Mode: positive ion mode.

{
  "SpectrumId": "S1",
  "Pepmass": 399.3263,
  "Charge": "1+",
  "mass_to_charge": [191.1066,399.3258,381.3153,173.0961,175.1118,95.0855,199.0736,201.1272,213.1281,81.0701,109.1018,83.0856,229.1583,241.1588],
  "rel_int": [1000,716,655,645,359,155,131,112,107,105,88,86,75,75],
  "ann": ["C12H15O2+","C27H43O2+ (precursor)","C27H41O+ loss of H2O","C12H13O+","C12H15O+","C7H11+","","C14H17O+","C15H17O+","C6H9+","C8H13+","C6H11+","C16H21O+","C17H21O+"]
}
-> Composition C27H43O2+; not identified further. (p = 1.00). RT = 11.8 min

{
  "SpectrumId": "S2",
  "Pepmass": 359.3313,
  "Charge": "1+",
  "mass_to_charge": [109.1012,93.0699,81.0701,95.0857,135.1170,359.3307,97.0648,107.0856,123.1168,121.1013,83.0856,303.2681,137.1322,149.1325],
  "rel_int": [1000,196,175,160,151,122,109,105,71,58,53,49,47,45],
  "ann": ["C8H13+","C7H9+","C6H9+","C7H11+","C10H15+","C25H43O+ (precursor)","C6H9O+","C8H11+","C9H15+","","C6H11+","C21H35O+ loss of C4H8","C10H17+","C11H17+"]
}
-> Composition C25H43O+; not identified further. (p = 0.99). RT = 11.8 min

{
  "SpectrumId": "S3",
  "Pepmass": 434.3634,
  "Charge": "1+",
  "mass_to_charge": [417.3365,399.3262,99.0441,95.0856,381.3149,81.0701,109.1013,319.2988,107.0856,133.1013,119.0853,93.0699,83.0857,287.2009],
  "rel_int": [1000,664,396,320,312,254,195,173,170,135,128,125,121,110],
  "ann": ["C27H45O3+ loss of NH3","C27H43O2+ loss of H2O + NH3","C5H7O2+","C7H11+","C27H41O+ loss of 2 H2O + NH3","C6H9+","C8H13+","C22H39O+","C8H11+","","C9H11+","C7H9+","C6H11+",""]
}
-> Composition C27H48NO3+; not identified further. (p = 1.00). RT = 11.8 min

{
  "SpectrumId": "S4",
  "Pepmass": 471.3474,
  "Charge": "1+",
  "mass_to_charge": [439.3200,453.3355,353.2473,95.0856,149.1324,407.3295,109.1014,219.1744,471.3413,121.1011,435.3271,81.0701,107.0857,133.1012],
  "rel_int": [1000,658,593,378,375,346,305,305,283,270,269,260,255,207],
  "ann": ["C29H43O3+ loss of CH4O","C30H45O3+ loss of H2O","C24H33O2+","C7H11+","C11H17+","C29H43O+ loss of CH2O2 + H2O","C8H13+","C15H23O+","C30H47O4+ (precursor)","","C30H43O2+ loss of 2 H2O","C6H9+","C8H11+",""]
}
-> Composition C30H47O4+; not identified further. (p = 1.00). RT = 11.8 min.
Possible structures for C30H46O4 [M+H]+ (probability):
  enoxolone, CC1(C(=O)O)CCC2(C)CCC3(C)C(=CC(=O)C4C5(C)CCC(O)C(C)(C)C5CCC43C)C2C1: 0.16
  COC1C=C2C3CC(C)(C(=O)O)CCC3(C)CCC2C2(C)CCC3C(C)(C)C(=O)CCC3(C)C12: 0.07
  Karavilagenin D, CC(CC=CC(C)(C)O)C1CCC2(C)C3C=CC45OC(=O)C3(CCC12C)C4CCC(O)C5(C)C: 0.06
  11-Keto-beta-boswellic acid, CC1CCC2(C)CCC3(C)C(=CC(=O)C4C5(C)CCC(O)C(C)(C(=O)O)C5CCC43C)C2C1C: 0.04
  none of these: 0.67

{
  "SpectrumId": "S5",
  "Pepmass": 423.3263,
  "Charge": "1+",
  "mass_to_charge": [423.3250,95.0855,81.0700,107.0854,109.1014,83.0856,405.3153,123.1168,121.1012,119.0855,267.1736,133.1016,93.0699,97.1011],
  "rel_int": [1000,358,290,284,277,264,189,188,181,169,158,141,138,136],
  "ann": ["C29H43O2+ (precursor)","C7H11+","C6H9+","C8H11+","C8H13+","C6H11+","C29H41O+ loss of H2O","C9H15+","","C9H11+","C19H23O+","","C7H9+","C7H13+"]
}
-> Composition C29H43O2+; not identified further. (p = 1.00). RT = 11.8 min

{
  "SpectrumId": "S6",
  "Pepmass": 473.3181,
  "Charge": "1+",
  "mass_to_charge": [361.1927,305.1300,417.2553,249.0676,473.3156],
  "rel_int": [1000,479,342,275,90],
  "ann": ["C21H30O3P+","C17H22O3P+","C25H38O3P+ loss of C4H8","C13H14O3P+","C29H46O3P+ (precursor)"]
}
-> C29H46O3P+; most likely C29H45O3P as [M+H]+. No structure assigned. Likely class: Benzene and substituted derivatives. (p = 0.92). RT = 11.9 min.
Possible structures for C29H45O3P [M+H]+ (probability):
  CC(C)(C)c1ccc(OP(C)(=O)Oc2ccc(C(C)(C)C)cc2C(C)(C)C)c(C(C)(C)C)c1: 0.25
  bis(2,4-ditert-butylphenyl) methyl phosphite, COP(Oc1ccc(C(C)(C)C)cc1C(C)(C)C)Oc1ccc(C(C)(C)C)cc1C(C)(C)C: 0.14
  Cc1cc(C(C)(C)C)c(OP(O)Oc2ccc(C(C)(C)C)cc2C(C)(C)C)c(C(C)(C)C)c1: 0.11
  none of these: 0.50

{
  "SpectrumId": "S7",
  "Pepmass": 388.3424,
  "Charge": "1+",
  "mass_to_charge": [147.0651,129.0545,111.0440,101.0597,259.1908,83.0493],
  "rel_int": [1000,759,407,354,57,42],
  "ann": ["C6H11O4+","C6H9O3+","C6H7O2+","C5H9O2+","C14H27O4+","C5H7O+"]
}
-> Composition C22H46NO4+; not identified further. (p = 1.00). RT = 11.9 min

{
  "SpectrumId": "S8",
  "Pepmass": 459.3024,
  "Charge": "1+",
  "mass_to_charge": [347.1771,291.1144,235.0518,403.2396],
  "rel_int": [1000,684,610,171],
  "ann": ["C20H28O3P+","C16H20O3P+","C12H12O3P+","C24H36O3P+ loss of C4H8"]
}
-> C28H44O3P+; most likely C28H43O3P as [M+H]+. No structure assigned. (p = 0.90). RT = 11.9 min.
Possible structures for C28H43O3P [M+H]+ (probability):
  bis(2,4-ditert-butylphenyl) hydrogen phosphite, CC(C)(C)c1ccc(OP(O)Oc2ccc(C(C)(C)C)cc2C(C)(C)C)c(C(C)(C)C)c1: 0.49
  bis(3,5-ditert-butylphenyl) hydrogen phosphite, CC(C)(C)c1cc(OP(O)Oc2cc(C(C)(C)C)cc(C(C)(C)C)c2)cc(C(C)(C)C)c1: 0.03
  bis(3,4-ditert-butylphenyl) hydrogen phosphite, CC(C)(C)c1ccc(OP(O)Oc2ccc(C(C)(C)C)c(C(C)(C)C)c2)cc1C(C)(C)C: 0.03
  none of these: 0.45

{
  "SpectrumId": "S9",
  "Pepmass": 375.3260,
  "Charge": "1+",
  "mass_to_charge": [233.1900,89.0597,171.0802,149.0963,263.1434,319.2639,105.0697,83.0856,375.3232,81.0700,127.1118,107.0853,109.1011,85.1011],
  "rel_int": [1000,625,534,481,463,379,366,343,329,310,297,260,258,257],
  "ann": ["C16H25O+","","","C10H13O+","","C21H35O2+ loss of C4H8","C8H9+","C6H11+","C25H43O2+ (precursor)","C6H9+","C8H15O+","C8H11+","C8H13+","C6H13+"]
}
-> Composition C25H43O2+; not identified further. (p = 0.94). RT = 11.9 min

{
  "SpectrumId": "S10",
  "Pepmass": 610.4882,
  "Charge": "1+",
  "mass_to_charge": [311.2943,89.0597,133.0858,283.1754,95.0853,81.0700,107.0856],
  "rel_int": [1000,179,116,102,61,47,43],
  "ann": ["C20H39O2+","","","C12H27O7+","C7H11+","C6H9+","C8H11+"]
}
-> C32H68NO9+; most likely C32H64O9 as [M+NH4]+. No structure assigned. (p = 0.97). RT = 12.0 min.
Possible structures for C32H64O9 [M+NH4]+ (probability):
  CCCCCCCCCCCCCCCCCC(=O)OCCOCCOCCOCCOCCOCCOCCO: 0.48
  none of these: 0.52

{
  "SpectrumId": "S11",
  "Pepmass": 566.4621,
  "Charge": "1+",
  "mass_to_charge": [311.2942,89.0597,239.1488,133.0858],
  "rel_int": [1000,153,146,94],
  "ann": ["C20H39O2+","","C10H23O6+",""]
}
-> C30H64NO8+; most likely C30H60O8 as [M+NH4]+. No structure assigned. Likely class: Fatty Acyls. (p = 0.98). RT = 12.0 min.
Possible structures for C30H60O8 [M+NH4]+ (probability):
  CCCCCCCCCCCCCCCCCC(=O)OCCOCCOCCOCCOCCOCCO: 0.26
  CCCCCCCCCCCCCCCCC(CCOCCOCCOCCOCCOCCO)C(=O)O: 0.05
  none of these: 0.69

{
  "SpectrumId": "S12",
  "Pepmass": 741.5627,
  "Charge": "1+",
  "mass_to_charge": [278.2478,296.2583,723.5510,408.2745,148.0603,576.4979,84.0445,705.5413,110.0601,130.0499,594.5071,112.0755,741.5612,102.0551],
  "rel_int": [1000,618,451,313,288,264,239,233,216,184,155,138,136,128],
  "ann": ["C18H32NO+","C18H34NO2+","C41H75N2O8+ loss of H2O","C23H38NO5+","C5H10NO4+","C36H66NO4+","C4H6NO+","C41H73N2O7+ loss of 2 H2O","C6H8NO+","C5H8NO3+","C36H68NO5+","C6H10NO+","C41H77N2O9+ (precursor)","C4H8NO2+"]
}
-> Ion formula probably C41H77N2O9+. (p = 0.65). RT = 12.0 min

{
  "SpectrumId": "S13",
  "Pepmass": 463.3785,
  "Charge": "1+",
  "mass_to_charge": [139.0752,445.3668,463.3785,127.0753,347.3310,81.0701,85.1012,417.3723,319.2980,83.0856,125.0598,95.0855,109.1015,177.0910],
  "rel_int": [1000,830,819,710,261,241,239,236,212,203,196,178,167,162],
  "ann": ["C8H11O2+","C29H49O3+ loss of H2O","C29H51O4+ (precursor)","C7H11O2+","C24H43O+","C6H9+","C6H13+","C28H49O2+ loss of CH2O2","","C6H11+","C7H9O2+","C7H11+","C8H13+","C11H13O2+"]
}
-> Composition C29H51O4+; not identified further. (p = 0.99). RT = 12.2 min

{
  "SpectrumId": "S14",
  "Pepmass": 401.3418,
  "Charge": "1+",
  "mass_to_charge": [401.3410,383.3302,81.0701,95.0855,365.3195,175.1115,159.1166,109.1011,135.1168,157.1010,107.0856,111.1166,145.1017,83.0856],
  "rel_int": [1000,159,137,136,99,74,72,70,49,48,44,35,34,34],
  "ann": ["C27H45O2+ (precursor)","C27H43O+ loss of H2O","C6H9+","C7H11+","C27H41+ loss of 2 H2O","C12H15O+","C12H15+","C8H13+","C10H15+","C12H13+","C8H11+","","C11H13+","C6H11+"]
}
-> C27H44O2, seen as [M+H]+. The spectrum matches 7-Oxocholesterol, CC(C)CCCC(C)C1CCC2C3C(=O)C=C4CC(O)CCC4(C)C3CCC12C (MSI level 2). Alternative with the same formula: Calcidiol (C=C1CCC(O)CC1=CC=C1CCCC2(C)C1CCC2C(C)CCCC(C)(C)O). RT = 12.2 min

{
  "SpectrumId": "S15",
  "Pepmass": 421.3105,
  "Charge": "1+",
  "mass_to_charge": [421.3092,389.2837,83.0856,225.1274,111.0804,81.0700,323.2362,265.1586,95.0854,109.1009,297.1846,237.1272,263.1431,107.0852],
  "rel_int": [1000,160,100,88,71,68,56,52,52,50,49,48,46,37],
  "ann": ["C29H41O2+ (precursor)","C28H37O+ loss of CH4O","C6H11+","C16H17O+","C7H11O+","C6H9+","C23H31O+ loss of C6H10O","C19H21O+","C7H11+","C8H13+","C20H25O2+","C17H17O+","C19H19O+","C8H11+"]
}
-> Ion formula probably C29H41O2+. (p = 0.61). RT = 12.3 min

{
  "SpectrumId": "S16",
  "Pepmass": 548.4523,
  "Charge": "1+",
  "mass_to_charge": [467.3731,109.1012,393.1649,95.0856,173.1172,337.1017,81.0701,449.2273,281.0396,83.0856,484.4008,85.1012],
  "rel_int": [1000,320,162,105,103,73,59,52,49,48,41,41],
  "ann": ["C28H51O5+ loss of C2H11NO2","C8H13+","","C7H11+","C9H17O3+","","C6H9+","","","C6H11+","C28H54NO5+ loss of C2H8O2","C6H13+"]
}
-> C30H62NO7+; most likely C30H58O7 as [M+NH4]+. No structure assigned. (p = 0.94). RT = 12.3 min

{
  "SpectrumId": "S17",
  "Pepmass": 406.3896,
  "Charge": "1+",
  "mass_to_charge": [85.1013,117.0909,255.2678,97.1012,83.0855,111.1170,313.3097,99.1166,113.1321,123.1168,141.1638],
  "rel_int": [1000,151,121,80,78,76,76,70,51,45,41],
  "ann": ["C6H13+","C6H13O2+","","C7H13+","C6H11+","C8H15+","C20H41O2+ loss of C3H11NO2","C7H15+","C8H17+","C9H15+","C10H21+"]
}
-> C23H52NO4+; most likely C23H48O4 as [M+NH4]+. No structure assigned. (p = 0.95). RT = 12.3 min.
Possible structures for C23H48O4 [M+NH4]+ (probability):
  CCCCCCCCCCCCCCOCC(C)OCC(C)OCC(C)O: 0.23
  2-[2-(2-tetradecoxypropoxy)propoxy]propan-1-ol, CCCCCCCCCCCCCCOC(C)COC(C)COC(C)CO: 0.03
  none of these: 0.74

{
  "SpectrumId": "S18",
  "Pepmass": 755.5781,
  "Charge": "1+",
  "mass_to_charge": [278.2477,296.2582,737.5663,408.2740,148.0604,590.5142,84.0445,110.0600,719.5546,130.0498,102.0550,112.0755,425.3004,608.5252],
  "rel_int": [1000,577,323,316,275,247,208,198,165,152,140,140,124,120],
  "ann": ["C18H32NO+","C18H34NO2+","C42H77N2O8+ loss of H2O","C23H38NO5+","C5H10NO4+","C37H68NO4+","C4H6NO+","C6H8NO+","C42H75N2O7+ loss of 2 H2O","C5H8NO3+","C4H8NO2+","C6H10NO+","C23H41N2O5+","C37H70NO5+"]
}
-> Level 4: C42H78N2O9 | [M+H]+. RT = 12.6 min

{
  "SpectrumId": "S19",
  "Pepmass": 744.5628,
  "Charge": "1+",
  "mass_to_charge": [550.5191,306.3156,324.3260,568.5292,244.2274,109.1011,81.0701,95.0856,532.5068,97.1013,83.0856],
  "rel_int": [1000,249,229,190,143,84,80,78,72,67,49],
  "ann": ["C35H68NO3+","C21H40N+","C21H42NO+","C35H70NO4+","C14H30NO2+","C8H13+","C6H9+","C7H11+","C35H66NO2+","C7H13+","C6H11+"]
}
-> C41H78NO10+; most likely C41H77NO10 as [M+H]+. No structure assigned. Likely class: Sphingolipids. (p = 0.93). RT = 12.7 min.
Possible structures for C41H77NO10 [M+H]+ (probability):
  CCCCCCCCCCCCC(O)C(=O)NC(COC1OC(C(=O)O)C(O)C(O)C1O)C(O)CCCCCCCCCC1CC1CCCCCC: 0.50
  none of these: 0.50

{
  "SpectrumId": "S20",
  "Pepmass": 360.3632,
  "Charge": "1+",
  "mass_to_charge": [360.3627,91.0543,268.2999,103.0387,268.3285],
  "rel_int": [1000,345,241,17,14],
  "ann": ["C25H46N+ (precursor)","C7H7+","C18H38N+ loss of C7H8","",""]
}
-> Cetalkonium, CCCCCCCCCCCCCCCC[N+](C)(C)Cc1ccccc1 or a close isomer (C25H46N, [M]+). Likely class: Benzene and substituted derivatives. (p = 0.97). RT = 12.8 min.
Possible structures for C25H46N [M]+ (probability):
  Cetalkonium, CCCCCCCCCCCCCCCC[N+](C)(C)Cc1ccccc1: 0.97
  none of these: 0.03

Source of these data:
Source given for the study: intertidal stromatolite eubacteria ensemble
Instrument: Q Exactive
Preparation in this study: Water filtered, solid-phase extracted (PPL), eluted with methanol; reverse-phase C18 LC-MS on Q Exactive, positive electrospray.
Setting: stromatolite barrage pool
Site: S8
Material: pool water (dissolved organic matter)
Method: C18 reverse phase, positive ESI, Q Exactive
Extract: methanol (100%)
Study: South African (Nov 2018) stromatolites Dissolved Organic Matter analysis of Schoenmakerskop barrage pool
